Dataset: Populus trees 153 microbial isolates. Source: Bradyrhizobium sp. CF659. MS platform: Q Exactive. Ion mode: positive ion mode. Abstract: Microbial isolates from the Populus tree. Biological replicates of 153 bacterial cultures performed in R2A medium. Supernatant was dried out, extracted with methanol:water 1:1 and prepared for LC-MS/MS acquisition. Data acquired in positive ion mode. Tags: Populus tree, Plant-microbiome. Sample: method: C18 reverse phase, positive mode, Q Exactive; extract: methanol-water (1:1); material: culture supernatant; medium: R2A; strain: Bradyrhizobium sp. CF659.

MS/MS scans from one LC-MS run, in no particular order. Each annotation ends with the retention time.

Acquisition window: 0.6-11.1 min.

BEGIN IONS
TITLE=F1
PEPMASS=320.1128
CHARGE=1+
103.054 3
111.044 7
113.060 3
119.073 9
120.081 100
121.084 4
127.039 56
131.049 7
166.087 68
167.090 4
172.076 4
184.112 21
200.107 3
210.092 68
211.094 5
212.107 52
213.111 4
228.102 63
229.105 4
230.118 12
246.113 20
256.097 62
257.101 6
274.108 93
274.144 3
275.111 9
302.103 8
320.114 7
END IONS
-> C16H18NO6+; most likely C16H17NO6 as [M+H]+. No structure assigned. Class: Carboxylic acids and derivatives. Estimated probability 0.97. Observed at 3.9 min.
Peak assignments: 111.044 = C6H7O2+; 127.039 = C6H7O3+ loss of C10H11NO3; 131.049 = C9H7O+ loss of C7H11NO5; 166.087 = C9H12NO2+ loss of C7H6O4; 184.112 = C13H14N+ loss of C3H4O6; 210.092 = C14H12NO+ loss of C2H6O5; 212.107 = C14H14NO+ loss of C2H4O5; 228.102 = C14H14NO2+ loss of C2H4O4; 230.118 = C14H16NO2+ loss of C2H2O4; 246.113 = C14H16NO3+ loss of C2H2O3; 256.097 = C15H14NO3+ loss of CH2O2 + H2O; 274.108 = C15H16NO4+ loss of CH2O2; 302.103 = C16H16NO5+ loss of H2O; 320.114 = C16H18NO6+ (precursor)

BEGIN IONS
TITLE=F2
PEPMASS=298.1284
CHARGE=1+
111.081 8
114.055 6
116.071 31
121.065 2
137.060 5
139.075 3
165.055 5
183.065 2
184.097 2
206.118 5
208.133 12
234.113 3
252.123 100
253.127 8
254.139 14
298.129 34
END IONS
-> The ion is C14H20NO6+. Class: Carboxylic acids and derivatives. Estimated probability 1.00. Observed at 4.5 min.
Peak assignments: 111.081 = C7H11O+ loss of C7H9NO5; 114.055 = C5H8NO2+ loss of C9H12O4; 116.071 = C5H10NO2+ loss of C9H10O4; 137.060 = C8H9O2+ loss of C6H11NO4; 165.055 = C9H9O3+ loss of C5H11NO3; 206.118 = C12H16NO2+ loss of C2H4O4; 208.133 = C12H18NO2+ loss of C2H2O4; 252.123 = C13H18NO4+ loss of CH2O2; 254.139 = C13H20NO4+ loss of CO2; 298.129 = C14H20NO6+ (precursor)

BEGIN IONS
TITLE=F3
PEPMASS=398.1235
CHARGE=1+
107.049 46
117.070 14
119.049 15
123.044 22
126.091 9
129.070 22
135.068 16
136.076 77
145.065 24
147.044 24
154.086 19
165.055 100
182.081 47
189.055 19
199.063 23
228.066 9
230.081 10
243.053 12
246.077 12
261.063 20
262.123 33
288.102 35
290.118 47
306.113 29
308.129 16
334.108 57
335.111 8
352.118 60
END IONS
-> The ion is C21H20NO7+. Class: Carboxylic acids and derivatives. Estimated probability 0.97. Observed at 4.4 min.
Peak assignments: 107.049 = C7H7O+; 117.070 = C9H9+; 119.049 = C8H7O+; 123.044 = C7H7O2+; 126.091 = C7H12NO+; 129.070 = C10H9+; 135.068 = C8H9NO+•; 136.076 = C8H10NO+; 145.065 = C10H9O+; 147.044 = C9H7O2+; 154.086 = C8H12NO2+; 165.055 = C9H9O3+; 182.081 = C9H12NO3+; 189.055 = C11H9O3+; 199.063 = C12H9NO2+•; 228.066 = C13H10NO3+ loss of C8H10O4; 230.081 = C13H12NO3+ loss of C8H8O4; 243.053 = C13H9NO4+•; 246.077 = C13H12NO4+ loss of C8H8O3; 261.063 = C13H11NO5+•; 262.123 = C18H16NO+ loss of C3H4O6; 288.102 = C19H14NO2+ loss of C2H6O5; 290.118 = C19H16NO2+ loss of C2H4O5; 306.113 = C19H16NO3+ loss of C2H4O4; 308.129 = C19H18NO3+ loss of C2H2O4; 334.108 = C20H16NO4+ loss of CH2O2 + H2O; 352.118 = C20H18NO5+ loss of CH2O2

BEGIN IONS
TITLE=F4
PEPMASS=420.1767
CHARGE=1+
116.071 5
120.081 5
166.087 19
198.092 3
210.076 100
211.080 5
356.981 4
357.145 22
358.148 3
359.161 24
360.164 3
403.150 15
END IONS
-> The ion is C20H26N3O7+. Estimated probability 0.98. Observed at 4.2 min.
Peak assignments: 116.071 = C5H10NO2+; 166.087 = C9H12NO2+; 210.076 = C10H12NO4+; 357.145 = C19H21N2O5+ loss of CH5NO2; 359.161 = C19H23N2O5+ loss of CH3NO2; 403.150 = C20H23N2O7+ loss of NH3

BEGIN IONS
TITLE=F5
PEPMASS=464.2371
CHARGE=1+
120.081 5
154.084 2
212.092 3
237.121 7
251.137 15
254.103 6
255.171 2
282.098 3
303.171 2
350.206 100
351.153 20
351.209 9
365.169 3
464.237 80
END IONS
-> C21H35N3NaO7+; most likely C21H35N3O7 as [M+Na]+. No structure assigned. Class: Carboxylic acids and derivatives. Estimated probability 0.94. Observed at 3.6 min.
Peak assignments: 237.121 = C10H18N2NaO3+; 251.137 = C11H20N2NaO3+; 254.103 = C12H16NO5+; 350.206 = C16H29N3NaO4+ loss of C5H6O3; 351.153 = C15H24N2NaO6+ loss of C6H11NO; 464.237 = C21H35N3NaO7+ (precursor)

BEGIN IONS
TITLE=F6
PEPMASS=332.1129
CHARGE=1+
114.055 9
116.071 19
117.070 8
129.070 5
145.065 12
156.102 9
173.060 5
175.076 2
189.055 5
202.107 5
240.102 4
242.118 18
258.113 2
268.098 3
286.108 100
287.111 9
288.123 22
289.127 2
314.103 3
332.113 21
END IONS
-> C17H18NO6+; most likely C17H17NO6 as [M+H]+. No structure assigned. Class: Carboxylic acids and derivatives. Estimated probability 0.87. Observed at 4.0 min.
Peak assignments: 114.055 = C5H8NO2+; 116.071 = C5H10NO2+; 117.070 = C9H9+; 129.070 = C10H9+; 145.065 = C10H9O+ loss of C7H9NO5; 173.060 = C11H9O2+ loss of C6H9NO4; 189.055 = C11H9O3+ loss of C6H9NO3; 240.102 = C15H14NO2+ loss of C2H4O4; 242.118 = C15H16NO2+ loss of C2H2O4; 286.108 = C16H16NO4+ loss of CH2O2; 288.123 = C16H18NO4+ loss of CO2; 332.113 = C17H18NO6+ (precursor)

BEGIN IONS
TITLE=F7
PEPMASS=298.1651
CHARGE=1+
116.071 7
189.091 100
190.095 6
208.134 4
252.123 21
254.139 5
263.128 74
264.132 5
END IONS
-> The ion is C15H24NO5+. Estimated probability 0.98. Observed at 3.8 min.
Peak assignments: 189.091 = C12H13O2+ loss of C3H11NO3; 252.123 = C13H18NO4+ loss of C2H6O; 254.139 = C13H20NO4+ loss of C2H4O; 263.128 = C15H19O4+ loss of H2O + NH3

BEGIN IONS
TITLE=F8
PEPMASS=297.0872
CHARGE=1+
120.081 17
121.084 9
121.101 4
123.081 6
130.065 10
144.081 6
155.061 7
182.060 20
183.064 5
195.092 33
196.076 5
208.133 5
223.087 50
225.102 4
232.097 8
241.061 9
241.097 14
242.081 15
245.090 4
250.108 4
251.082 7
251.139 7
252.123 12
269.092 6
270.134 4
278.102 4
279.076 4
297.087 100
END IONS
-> Ion formula probably C16H13N2O4+. Estimated probability 0.88. Observed at 4.1 min.
Peak assignments: 130.065 = C9H8N+ loss of C7H5NO4; 144.081 = C10H10N+ loss of C6H3NO4; 155.061 = C10H7N2+ loss of C6H6O4; 182.060 = C12H8NO+ loss of C4H5NO3; 195.092 = C13H11N2+ loss of C3H2O4; 196.076 = C13H10NO+ loss of C3H3NO3; 223.087 = C14H11N2O+ loss of C2H2O3; 225.102 = C14H13N2O+ loss of C2O3; 241.061 = C13H9N2O3+ loss of C3H4O; 241.097 = C14H13N2O2+ loss of C2O2; 242.081 = C14H12NO3+ loss of C2HNO; 251.082 = C15H11N2O2+ loss of CH2O2; 269.092 = C15H13N2O3+ loss of CO; 279.076 = C16H11N2O3+ loss of H2O; 297.087 = C16H13N2O4+ (precursor)

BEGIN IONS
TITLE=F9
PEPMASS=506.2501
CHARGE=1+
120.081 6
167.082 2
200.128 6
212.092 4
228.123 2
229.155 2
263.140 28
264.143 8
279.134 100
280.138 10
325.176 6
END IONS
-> C25H36N3O8+; most likely C25H35N3O8 as [M+H]+. No structure assigned. Class: Carboxylic acids and derivatives. Estimated probability 0.98. Observed at 3.7 min.
Peak assignments: 200.128 = C10H18NO3+; 263.140 = C14H19N2O3+; 279.134 = C14H19N2O4+; 325.176 = C16H25N2O5+ loss of C9H11NO3

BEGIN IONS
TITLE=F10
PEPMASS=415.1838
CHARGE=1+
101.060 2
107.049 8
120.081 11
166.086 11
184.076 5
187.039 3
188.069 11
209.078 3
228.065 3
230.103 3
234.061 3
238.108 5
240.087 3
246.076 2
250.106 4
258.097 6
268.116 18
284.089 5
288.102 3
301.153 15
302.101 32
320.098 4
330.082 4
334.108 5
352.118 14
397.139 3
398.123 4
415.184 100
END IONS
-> C20H28N2NaO6+; most likely C20H28N2O6 as [M+Na]+. No structure assigned. Class: Carboxylic acids and derivatives. Estimated probability 0.99. Observed at 4.4 min.
Peak assignments: 101.060 = C5H9O2+; 107.049 = C7H7O+; 166.086 = C9H12NO2+; 184.076 = C12H10NO+; 187.039 = C11H7O3+; 188.069 = C9H11NNaO2+; 209.078 = C9H14NaO4+; 228.065 = C13H10NO3+ loss of C7H18NNaO3; 230.103 = C10H16NO5+ loss of C10H12NNaO; 238.108 = C12H16NO4+ loss of C8H12NNaO2; 240.087 = C11H14NO5+ loss of C9H14NNaO; 246.076 = C13H12NO4+ loss of C7H16NNaO2; 250.106 = C11H17NNaO4+ loss of C9H11NO2; 258.097 = C11H16NO6+ loss of C9H12NNa; 268.116 = C11H19NNaO5+ loss of C9H9NO; 284.089 = C14H15NNaO4+ loss of C6H13NO2; 288.102 = C19H14NO2+ loss of CH14NNaO4; 301.153 = C15H22N2NaO3+ loss of C5H6O3; 302.101 = C14H17NNaO5+ loss of C6H11NO; 320.098 = C13H17N2NaO6+•; 330.082 = C14H15N2NaO6+•; 415.184 = C20H28N2NaO6+ (precursor)

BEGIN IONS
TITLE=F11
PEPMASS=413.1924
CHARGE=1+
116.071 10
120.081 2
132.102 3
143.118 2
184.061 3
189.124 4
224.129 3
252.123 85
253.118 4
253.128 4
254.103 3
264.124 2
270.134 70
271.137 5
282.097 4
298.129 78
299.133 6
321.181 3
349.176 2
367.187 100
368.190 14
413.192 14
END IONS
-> C19H29N2O8+; most likely C19H28N2O8 as [M+H]+. No structure assigned. Class: Carboxylic acids and derivatives. Estimated probability 0.90. Observed at 3.5 min.
Peak assignments: 116.071 = C5H10NO2+; 189.124 = C8H17N2O3+; 252.123 = C13H18NO4+ loss of C6H11NO4; 253.118 = C12H17N2O4+ loss of C7H12O4; 270.134 = C13H20NO5+ loss of C6H9NO3; 282.097 = C13H16NO6+ loss of C6H13NO2; 298.129 = C14H20NO6+ loss of C5H9NO2; 367.187 = C18H27N2O6+ loss of CH2O2; 413.192 = C19H29N2O8+ (precursor)

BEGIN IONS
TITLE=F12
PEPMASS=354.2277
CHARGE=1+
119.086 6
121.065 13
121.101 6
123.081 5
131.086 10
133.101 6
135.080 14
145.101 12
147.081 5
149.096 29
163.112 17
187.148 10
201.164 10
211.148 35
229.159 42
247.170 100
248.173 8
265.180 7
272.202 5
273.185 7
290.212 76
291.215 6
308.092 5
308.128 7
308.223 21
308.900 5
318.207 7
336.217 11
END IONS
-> The ion is C19H32NO5+. Estimated probability 1.00. Observed at 4.3 min.
Peak assignments: 119.086 = C9H11+; 121.065 = C8H9O+; 121.101 = C9H13+; 123.081 = C8H11O+; 131.086 = C10H11+; 133.101 = C10H13+; 135.080 = C9H11O+; 145.101 = C11H13+; 147.081 = C10H11O+; 149.096 = C10H13O+; 163.112 = C11H15O+ loss of C8H17NO4; 187.148 = C14H19+ loss of C5H13NO5; 201.164 = C15H21+ loss of C4H11NO5; 211.148 = C16H19+ loss of C3H13NO5; 229.159 = C16H21O+ loss of C3H11NO4; 247.170 = C16H23O2+ loss of C3H9NO3; 265.180 = C16H25O3+ loss of C3H7NO2; 272.202 = C18H26NO+ loss of CH6O4; 273.185 = C18H25O2+ loss of CH7NO3; 290.212 = C18H28NO2+ loss of CH2O2 + H2O; 308.223 = C18H30NO3+ loss of CH2O2; 318.207 = C19H28NO3+ loss of 2 H2O; 336.217 = C19H30NO4+ loss of H2O

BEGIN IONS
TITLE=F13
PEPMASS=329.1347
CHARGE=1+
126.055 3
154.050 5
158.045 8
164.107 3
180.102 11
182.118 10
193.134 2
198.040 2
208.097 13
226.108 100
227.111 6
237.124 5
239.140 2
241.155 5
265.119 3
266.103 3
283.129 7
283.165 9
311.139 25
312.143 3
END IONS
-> C14H21N2O7+; most likely C14H20N2O7 as [M+H]+. No structure assigned. Class: Carboxylic acids and derivatives. Estimated probability 0.94. Observed at 3.3 min.
Peak assignments: 154.050 = C7H8NO3+ loss of C7H13NO4; 158.045 = C6H8NO4+ loss of C8H13NO3; 180.102 = C10H14NO2+ loss of C4H7NO5; 182.118 = C10H16NO2+ loss of C4H5NO5; 208.097 = C11H14NO3+ loss of C3H7NO4; 226.108 = C11H16NO4+ loss of C3H5NO3; 237.124 = C12H17N2O3+ loss of C2H4O4; 241.155 = C12H21N2O3+ loss of C2O4; 283.129 = C13H19N2O5+ loss of CH2O2

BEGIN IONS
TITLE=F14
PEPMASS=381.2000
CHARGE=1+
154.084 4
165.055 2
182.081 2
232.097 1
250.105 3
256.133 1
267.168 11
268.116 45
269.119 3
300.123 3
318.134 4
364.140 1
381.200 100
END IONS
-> C17H30N2NaO6+; most likely C17H30N2O6 as [M+Na]+. No structure assigned. Estimated probability 0.92. Observed at 4.4 min.
Peak assignments: 154.084 = C6H13NNaO2+; 250.105 = C11H17NNaO4+ loss of C6H13NO2; 267.168 = C12H24N2NaO3+ loss of C5H6O3; 268.116 = C11H19NNaO5+ loss of C6H11NO; 381.200 = C17H30N2NaO6+ (precursor)

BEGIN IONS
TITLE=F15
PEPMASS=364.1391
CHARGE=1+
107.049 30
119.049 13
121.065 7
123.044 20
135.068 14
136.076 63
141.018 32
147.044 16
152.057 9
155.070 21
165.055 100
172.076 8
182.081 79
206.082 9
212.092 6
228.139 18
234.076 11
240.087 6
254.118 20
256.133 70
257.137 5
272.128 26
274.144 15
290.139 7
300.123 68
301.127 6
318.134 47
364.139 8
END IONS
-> The ion is C18H22NO7+. Class: Carboxylic acids and derivatives. Estimated probability 1.00. Observed at 4.4 min.
Peak assignments: 107.049 = C7H7O+; 119.049 = C8H7O+; 121.065 = C8H9O+; 123.044 = C7H7O2+; 135.068 = C8H9NO+•; 136.076 = C8H10NO+; 141.018 = C6H5O4+; 147.044 = C9H7O2+; 155.070 = C8H11O3+; 165.055 = C9H9O3+ loss of C9H13NO4; 172.076 = C11H10NO+ loss of C7H12O6; 182.081 = C9H12NO3+ loss of C9H10O4; 206.082 = C11H12NO3+ loss of C7H10O4; 212.092 = C10H14NO4+ loss of C8H8O3; 228.139 = C15H18NO+ loss of C3H4O6; 234.076 = C12H12NO4+ loss of C6H10O3; 240.087 = C11H14NO5+ loss of C7H8O2; 254.118 = C16H16NO2+ loss of C2H6O5; 256.133 = C16H18NO2+ loss of C2H4O5; 272.128 = C16H18NO3+ loss of C2H4O4; 274.144 = C16H20NO3+ loss of C2H2O4; 290.139 = C16H20NO4+ loss of C2H2O3; 300.123 = C17H18NO4+ loss of CH2O2 + H2O; 318.134 = C17H20NO5+ loss of CH2O2; 364.139 = C18H22NO7+ (precursor)

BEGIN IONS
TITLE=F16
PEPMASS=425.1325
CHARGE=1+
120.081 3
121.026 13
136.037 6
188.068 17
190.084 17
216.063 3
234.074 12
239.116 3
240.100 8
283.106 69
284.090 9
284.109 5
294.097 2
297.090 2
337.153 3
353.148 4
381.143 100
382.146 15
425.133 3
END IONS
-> C20H22N2NaO7+; most likely C20H22N2O7 as [M+Na]+. No structure assigned. Estimated probability 0.93. Observed at 4.2 min.
Peak assignments: 121.026 = C5H6NaO2+; 136.037 = C5H7NNaO2+; 188.068 = C9H11NNaO2+; 190.084 = C9H13NNaO2+; 234.074 = C10H13NNaO4+ loss of C10H9NO3; 240.100 = C13H15NNaO2+ loss of C7H7NO5; 283.106 = C14H16N2NaO3+ loss of C6H6O4; 284.090 = C14H15NNaO4+ loss of C6H7NO3; 381.143 = C19H22N2NaO5+ loss of CO2; 425.133 = C20H22N2NaO7+ (precursor)

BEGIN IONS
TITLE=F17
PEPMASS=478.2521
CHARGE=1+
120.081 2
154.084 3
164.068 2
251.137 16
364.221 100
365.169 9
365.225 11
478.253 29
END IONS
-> C22H37N3NaO7+; most likely C22H37N3O7 as [M+Na]+. No structure assigned. Estimated probability 0.98. Observed at 3.9 min.
Peak assignments: 251.137 = C11H20N2NaO3+; 364.221 = C17H31N3NaO4+ loss of C5H6O3; 365.169 = C16H26N2NaO6+ loss of C6H11NO; 478.253 = C22H37N3NaO7+ (precursor)

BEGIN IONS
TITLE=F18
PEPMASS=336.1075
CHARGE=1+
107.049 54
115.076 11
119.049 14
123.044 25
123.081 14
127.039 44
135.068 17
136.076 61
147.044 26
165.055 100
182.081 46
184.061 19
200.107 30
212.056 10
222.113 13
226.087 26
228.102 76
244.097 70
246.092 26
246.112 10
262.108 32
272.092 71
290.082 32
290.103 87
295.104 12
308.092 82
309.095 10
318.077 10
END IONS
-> C16H18NO7+; most likely C16H17NO7 as [M+H]+. No structure assigned. Class: Carboxylic acids and derivatives. Estimated probability 0.94. Observed at 3.5 min.
Peak assignments: 107.049 = C7H7O+; 115.076 = C6H11O2+; 119.049 = C8H7O+; 123.044 = C7H7O2+; 123.081 = C8H11O+; 127.039 = C6H7O3+; 135.068 = C8H9NO+•; 136.076 = C8H10NO+; 147.044 = C9H7O2+ loss of C7H11NO5; 165.055 = C9H9O3+ loss of C7H9NO4; 182.081 = C9H12NO3+ loss of C7H6O4; 184.061 = C8H10NO4+ loss of C8H8O3; 200.107 = C13H14NO+ loss of C3H4O6; 212.056 = C9H10NO5+ loss of C7H8O2; 222.113 = C12H16NO3+ loss of C4H2O4; 226.087 = C14H12NO2+ loss of C2H6O5; 228.102 = C14H14NO2+ loss of C2H4O5; 244.097 = C14H14NO3+ loss of C2H4O4; 246.112 = C14H16NO3+ loss of C2H2O4; 262.108 = C14H16NO4+ loss of C2H2O3; 272.092 = C15H14NO4+ loss of CH2O2 + H2O; 290.103 = C15H16NO5+ loss of CH2O2; 295.104 = C14H17NO6+•

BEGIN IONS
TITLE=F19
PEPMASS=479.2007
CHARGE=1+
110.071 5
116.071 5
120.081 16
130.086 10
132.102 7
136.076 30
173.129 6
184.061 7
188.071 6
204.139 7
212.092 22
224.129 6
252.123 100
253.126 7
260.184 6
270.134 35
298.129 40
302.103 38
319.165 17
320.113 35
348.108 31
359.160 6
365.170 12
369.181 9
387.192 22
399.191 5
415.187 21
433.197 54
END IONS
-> C23H31N2O9+; most likely C23H30N2O9 as [M+H]+. No structure assigned. Class: Carboxylic acids and derivatives. Estimated probability 0.95. Observed at 3.5 min.
Peak assignments: 116.071 = C5H10NO2+; 130.086 = C6H12NO2+; 132.102 = C6H14NO2+; 136.076 = C8H10NO+; 173.129 = C8H17N2O2+; 184.061 = C8H10NO4+; 188.071 = C11H10NO2+; 204.139 = C13H18NO+; 212.092 = C10H14NO4+; 224.129 = C12H18NO3+; 252.123 = C13H18NO4+; 270.134 = C13H20NO5+; 298.129 = C14H20NO6+ loss of C9H11NO3; 302.103 = C16H16NO5+ loss of C7H15NO4; 319.165 = C17H23N2O4+ loss of C6H8O5; 320.113 = C16H18NO6+ loss of C7H13NO3; 348.108 = C17H18NO7+ loss of C6H13NO2; 359.160 = C19H23N2O5+ loss of C4H8O4; 365.170 = C18H25N2O6+ loss of C5H6O3; 369.181 = C21H25N2O4+ loss of C2H6O5; 387.192 = C21H27N2O5+ loss of C2H4O4; 399.191 = C22H27N2O5+ loss of CH4O4; 415.187 = C22H27N2O6+ loss of CH2O2 + H2O; 433.197 = C22H29N2O7+ loss of CH2O2

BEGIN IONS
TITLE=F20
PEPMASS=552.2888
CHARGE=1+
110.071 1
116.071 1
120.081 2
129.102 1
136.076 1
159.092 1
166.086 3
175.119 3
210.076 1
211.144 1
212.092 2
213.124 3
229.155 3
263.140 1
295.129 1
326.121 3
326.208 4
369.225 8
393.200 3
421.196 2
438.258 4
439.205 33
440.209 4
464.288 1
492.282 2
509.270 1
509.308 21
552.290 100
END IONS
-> C25H43N3NaO9+; most likely C25H43N3O9 as [M+Na]+. No structure assigned. Class: Carboxylic acids and derivatives. This ion alone may not settle the call. Estimated probability 0.91. Observed at 3.7 min.
Peak assignments: 166.086 = C9H12NO2+; 212.092 = C10H14NO4+; 213.124 = C10H17N2O3+; 229.155 = C11H21N2O3+; 326.208 = C16H28N3O4+; 393.200 = C18H30N2NaO6+ loss of C7H13NO3; 421.196 = C19H30N2NaO7+ loss of C6H13NO2; 438.258 = C20H37N3NaO6+ loss of C5H6O3; 439.205 = C19H32N2NaO8+ loss of C6H11NO; 552.290 = C25H43N3NaO9+ (precursor)
